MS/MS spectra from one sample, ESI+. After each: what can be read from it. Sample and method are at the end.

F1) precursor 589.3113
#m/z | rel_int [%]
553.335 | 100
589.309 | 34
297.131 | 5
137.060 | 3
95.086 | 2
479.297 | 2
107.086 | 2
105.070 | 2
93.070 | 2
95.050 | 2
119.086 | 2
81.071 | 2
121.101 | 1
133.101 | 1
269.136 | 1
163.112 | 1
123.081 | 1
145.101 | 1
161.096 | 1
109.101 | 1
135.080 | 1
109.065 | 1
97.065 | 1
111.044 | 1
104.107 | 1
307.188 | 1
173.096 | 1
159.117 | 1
Unassigned. Eluted at 531 s.

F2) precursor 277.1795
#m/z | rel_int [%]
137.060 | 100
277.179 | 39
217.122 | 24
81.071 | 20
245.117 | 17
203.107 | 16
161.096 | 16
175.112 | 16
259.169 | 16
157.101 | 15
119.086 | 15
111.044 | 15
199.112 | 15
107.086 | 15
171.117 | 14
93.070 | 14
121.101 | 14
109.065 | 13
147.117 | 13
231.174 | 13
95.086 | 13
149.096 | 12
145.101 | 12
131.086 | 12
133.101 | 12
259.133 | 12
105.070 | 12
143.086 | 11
Assigned ions: 217.122 C14H17O2+, 203.107 C13H15O2+, 175.112 C12H15O+, 161.096 C11H13O+, 137.060 C8H9O2+, 81.071 C6H9+. Ion formula C17H25O3+; adduct and structure open. Eluted at 532 s.
Possible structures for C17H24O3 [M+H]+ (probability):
shogaol, CCCCCC=CC(=O)CCc1ccc(O)c(OC)c1: 0.14
other: 0.86

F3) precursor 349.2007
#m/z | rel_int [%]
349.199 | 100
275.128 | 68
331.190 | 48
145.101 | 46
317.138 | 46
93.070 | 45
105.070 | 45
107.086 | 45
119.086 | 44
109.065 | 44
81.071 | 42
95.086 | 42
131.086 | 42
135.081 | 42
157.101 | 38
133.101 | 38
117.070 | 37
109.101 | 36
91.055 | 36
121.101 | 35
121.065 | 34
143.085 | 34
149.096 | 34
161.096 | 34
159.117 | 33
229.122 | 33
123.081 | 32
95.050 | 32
Peaks explained: 105.070 C8H9+, 93.070 C7H9+. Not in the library, but it fragments like 4-Androsten-11beta-ol-3,17-dione (CC12CC(O)C3C(CCC4=CC(=O)CCC43C)C1CCC2=O) offset by +46.0055 = +CH2O2. Formula C20H28O5, [M+H]+. Treat the relationship as a lead only. Eluted at 532 s.

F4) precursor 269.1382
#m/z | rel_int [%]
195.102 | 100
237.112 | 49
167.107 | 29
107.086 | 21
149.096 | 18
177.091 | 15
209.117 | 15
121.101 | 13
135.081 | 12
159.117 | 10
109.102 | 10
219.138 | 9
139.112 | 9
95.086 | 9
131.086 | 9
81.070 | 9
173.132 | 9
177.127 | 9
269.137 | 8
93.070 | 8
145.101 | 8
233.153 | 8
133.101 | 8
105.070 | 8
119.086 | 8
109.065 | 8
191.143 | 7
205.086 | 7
C14H21O5+; most likely C14H20O5 as [M+H]+. No structure assigned. Eluted at 535 s.

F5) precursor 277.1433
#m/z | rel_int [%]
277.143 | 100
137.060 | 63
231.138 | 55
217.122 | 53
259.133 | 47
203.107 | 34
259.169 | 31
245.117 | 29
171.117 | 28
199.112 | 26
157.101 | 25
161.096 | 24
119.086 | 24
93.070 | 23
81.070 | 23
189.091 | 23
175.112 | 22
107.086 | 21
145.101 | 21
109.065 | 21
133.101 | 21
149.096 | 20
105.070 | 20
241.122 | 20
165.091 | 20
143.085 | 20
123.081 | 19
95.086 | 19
Peaks explained: 259.133 C16H19O3+, 245.117 C15H17O3+, 231.138 C15H19O2+, 217.122 C14H17O2+, 203.107 C13H15O2+, 137.060 C8H9O2+. Ion formula C16H21O4+; adduct and structure open. Eluted at 537 s.

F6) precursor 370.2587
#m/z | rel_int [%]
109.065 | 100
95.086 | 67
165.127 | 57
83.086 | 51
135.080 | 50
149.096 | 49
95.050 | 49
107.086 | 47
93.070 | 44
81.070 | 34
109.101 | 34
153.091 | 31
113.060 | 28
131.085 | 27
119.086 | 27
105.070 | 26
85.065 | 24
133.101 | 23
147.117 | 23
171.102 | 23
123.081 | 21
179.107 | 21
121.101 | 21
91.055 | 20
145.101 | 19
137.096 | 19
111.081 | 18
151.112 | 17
Peaks explained: 165.127 C11H17O+, 109.065 C7H9O+, 95.086 C7H11+, 83.086 C6H11+. C20H36NO5+; most likely C20H32O5 as [M+NH4]+. No structure assigned. Eluted at 538 s.

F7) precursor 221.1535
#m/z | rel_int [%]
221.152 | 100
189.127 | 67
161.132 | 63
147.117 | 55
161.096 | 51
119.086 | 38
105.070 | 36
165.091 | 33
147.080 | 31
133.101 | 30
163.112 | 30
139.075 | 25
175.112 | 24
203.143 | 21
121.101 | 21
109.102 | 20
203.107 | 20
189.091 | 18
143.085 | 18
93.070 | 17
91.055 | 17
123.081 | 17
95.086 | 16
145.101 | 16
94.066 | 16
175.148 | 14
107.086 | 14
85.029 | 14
No annotation. Eluted at 539 s.

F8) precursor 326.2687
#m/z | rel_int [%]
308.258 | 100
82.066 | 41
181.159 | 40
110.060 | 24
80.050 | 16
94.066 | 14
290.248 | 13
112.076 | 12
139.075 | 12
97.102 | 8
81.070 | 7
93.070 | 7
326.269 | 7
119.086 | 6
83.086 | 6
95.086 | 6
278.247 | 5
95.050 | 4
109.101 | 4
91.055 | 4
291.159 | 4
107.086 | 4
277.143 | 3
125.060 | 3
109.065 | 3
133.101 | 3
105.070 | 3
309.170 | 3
Main product ions: 308.258 C19H34NO2+, 181.159 C12H21O+, 110.060 C6H8NO+, 82.066 C5H8N+. Ion formula C19H36NO3+; adduct and structure open. Eluted at 540 s.

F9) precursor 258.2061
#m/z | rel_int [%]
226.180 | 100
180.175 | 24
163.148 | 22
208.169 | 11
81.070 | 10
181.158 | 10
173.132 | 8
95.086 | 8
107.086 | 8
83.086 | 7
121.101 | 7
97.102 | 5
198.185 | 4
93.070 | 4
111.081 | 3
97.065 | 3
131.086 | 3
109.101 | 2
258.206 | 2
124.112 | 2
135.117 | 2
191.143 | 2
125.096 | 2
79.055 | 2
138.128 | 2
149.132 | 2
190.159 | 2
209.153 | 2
Fragment formulas: 226.180 C13H24NO2+, 180.175 C12H22N+, 163.148 C12H19+. Ion formula C14H28NO3+; adduct and structure open. Class: Fatty Acyls. Eluted at 542 s.

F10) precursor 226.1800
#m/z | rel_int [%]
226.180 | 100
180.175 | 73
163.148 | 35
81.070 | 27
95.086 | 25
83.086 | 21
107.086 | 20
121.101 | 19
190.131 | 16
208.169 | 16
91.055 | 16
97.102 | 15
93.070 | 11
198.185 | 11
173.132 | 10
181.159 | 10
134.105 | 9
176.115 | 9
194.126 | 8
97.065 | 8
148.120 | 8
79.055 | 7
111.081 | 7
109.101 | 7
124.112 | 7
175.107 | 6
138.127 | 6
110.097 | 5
Ion formula C13H24NO2+; adduct and structure open. Co-elutes with F9, which gives this ion as a fragment: possibly formed in the source. Eluted at 542 s.

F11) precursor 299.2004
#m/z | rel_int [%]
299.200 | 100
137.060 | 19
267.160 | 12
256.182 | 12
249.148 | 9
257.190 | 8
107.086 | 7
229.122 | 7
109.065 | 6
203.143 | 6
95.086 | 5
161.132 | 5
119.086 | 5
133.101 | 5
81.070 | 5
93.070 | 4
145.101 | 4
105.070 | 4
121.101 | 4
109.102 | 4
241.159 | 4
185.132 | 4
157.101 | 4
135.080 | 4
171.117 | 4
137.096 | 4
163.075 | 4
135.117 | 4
Assigned ions: 257.190 C18H25O+, 137.060 C8H9O2+, 107.086 C8H11+. Ion formula C20H27O2+; adduct and structure open. Eluted at 546 s.

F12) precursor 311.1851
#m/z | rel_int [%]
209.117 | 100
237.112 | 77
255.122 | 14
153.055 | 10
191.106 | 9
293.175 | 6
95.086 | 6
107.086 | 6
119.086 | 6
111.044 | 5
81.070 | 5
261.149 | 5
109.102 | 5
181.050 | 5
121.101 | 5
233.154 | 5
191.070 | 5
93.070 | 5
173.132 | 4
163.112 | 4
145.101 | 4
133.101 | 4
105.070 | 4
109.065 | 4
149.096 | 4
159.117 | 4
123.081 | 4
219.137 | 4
Peaks explained: 255.122 C13H19O5+, 237.112 C13H17O4+, 209.117 C12H17O3+. Tentative composition C17H27O5+. Eluted at 546 s.

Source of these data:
Source given for the study: environmental samples
Acquired on: Q Exactive
Material: seawater dissolved organic matter
Extract: PPL solid-phase extraction
Method: positive mode
Title: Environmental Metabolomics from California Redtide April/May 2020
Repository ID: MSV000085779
